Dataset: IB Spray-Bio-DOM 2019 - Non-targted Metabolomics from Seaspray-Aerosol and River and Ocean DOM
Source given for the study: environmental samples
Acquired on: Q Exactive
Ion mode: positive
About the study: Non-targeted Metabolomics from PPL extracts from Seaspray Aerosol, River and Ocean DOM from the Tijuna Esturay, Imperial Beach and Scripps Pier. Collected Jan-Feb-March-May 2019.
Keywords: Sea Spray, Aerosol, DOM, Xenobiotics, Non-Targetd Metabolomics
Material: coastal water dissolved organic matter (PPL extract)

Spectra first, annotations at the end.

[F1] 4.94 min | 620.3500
# TOP [above 50% of base peak]
89.0599 [C4H9O2+]; 133.0861; 145.0498 [C6H9O4+]
# HIGH [20-50%]
99.0442 [C5H7O2+]; 189.0760 [C8H13O5+]; 233.1024 [C10H17O6+]
# MID [5-20%]
87.0443 [C4H7O2+]; 101.0235 [C4H5O3+]; 177.1124; 277.1287 [C12H21O7+]
# LOW [below 5%]
107.0704; 117.0912; 127.0391; 131.0705; 171.0657; 175.0968; 221.1386; 239.1491; 275.1129; 283.1752; 321.1550; 365.1815; 409.2064; 459.2806; 503.3072; 585.3130 [C26H49O14+ (H2O + NH3 lost)]; 603.3209; 620.3513 [C26H54NO15+ precursor]
[F2] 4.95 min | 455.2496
# TOP [above 50% of base peak]
155.0705 [C8H11O3+]; 173.0812 [C8H13O4+]
# HIGH [20-50%]
89.0599 [C4H9O2+]
# MID [5-20%]
83.0494 [C5H7O+]; 101.0599 [C5H9O2+]; 111.0443 [C6H7O2+]; 129.0548 [C6H9O3+]; 133.0861; 217.1075 [C10H17O5+]; 261.1338 [C12H21O6+]; 305.1600 [C14H25O7+]
# LOW [below 5%]
83.0858; 85.0650; 87.0443; 89.0236; 109.0650; 113.0599; 127.0756; 137.0600; 177.1124; 181.0866; 199.0967; 200.1284; 327.2016; 349.1870; 437.2392
[F3] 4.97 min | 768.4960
# TOP [above 50% of base peak]
89.0599 [C4H9O2+]; 133.0862
# MID [5-20%]
87.0443 [C4H7O2+]; 131.0706 [C6H11O3+]; 177.1125; 768.4965 [C34H74NO17+ precursor]
# LOW [below 5%]
107.0705; 117.0912; 175.0970; 219.1230; 221.1389; 283.1754; 723.4394
[F4] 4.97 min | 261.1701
# TOP [above 50% of base peak]
83.0858 [C6H11+]; 155.1069 [C9H15O2+]
# HIGH [20-50%]
89.0599 [C4H9O2+]; 99.0443 [C5H7O2+]; 111.0807 [C7H11O+]; 129.0912 [C7H13O2+]; 133.0861; 261.1707 [C13H25O5+ precursor]
# MID [5-20%]
93.0701 [C7H9+]; 173.1176 [C9H17O3+ (C4H8O2 lost)]
# LOW [below 5%]
81.0702; 87.0443; 87.0807; 91.0542; 95.0857; 113.0599; 114.1281; 119.0859; 123.0806; 124.0840; 146.1541; 151.0969; 166.0950; 184.1053; 215.1063; 217.1436; 243.0766; 244.1915
[F5] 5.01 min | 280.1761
# TOP [above 50% of base peak]
227.1281 [C12H19O4+ (2 H2O + NH3 lost)]; 245.1386 [C12H21O5+ (H2O + NH3 lost)]
# HIGH [20-50%]
125.0962 [C8H13O+]; 189.1123; 201.1123
# MID [5-20%]
83.0857; 97.1013; 171.1017 [C9H15O3+]
# LOW [below 5%]
79.0545; 81.0701; 93.0700; 107.0856 [C8H11+]; 111.0805; 135.0805 [C9H11O+]; 139.0754; 143.1068; 153.0911 [C9H13O2+]; 157.0861; 175.0966; 183.1017

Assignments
F1 (620.3500): Likely formula C26H50O15 ([M+NH4]+, ion C26H54NO15+).
Possible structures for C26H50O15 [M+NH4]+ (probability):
- O=C(O)CCC(=O)OCCOCCOCCOCCOCCOCCOCCOCCOCCOCCOCCO (in silico) (0.13)
- something else (0.87)
F2 (455.2496): Likely formula C20H38O11 ([M+H]+, ion C20H39O11+).
Possible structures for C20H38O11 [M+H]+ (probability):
- O=C(O)CCCCC(=O)OCCOCCOCCOCCOCCOCCOCCO (0.43)
- something else (0.57)
F3 (768.4960): Likely formula C34H70O17 ([M+NH4]+, ion C34H74NO17+). Class: Organooxygen compounds.
Possible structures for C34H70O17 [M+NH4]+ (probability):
- CCC(CO)(COCCOCCOCCOCCOCCOCCOCCO)COCCOCCOCCOCCOCCOCCOCCO (in silico) (0.07)
- CCC(COCCOCCOCCOCCO)(COCCOCCOCCOCCOCCO)COCCOCCOCCOCCOCCO (in silico) (0.04)
- something else (0.89)
F4 (261.1701): The ion is C13H25O5+.
F5 (280.1761): Level 3: C12H22O6 | [M+NH4]+ | MG 9:1;O2 or isomer. The places of the oxygens and of any double bond are not determined. Class: monoacylglycerol.
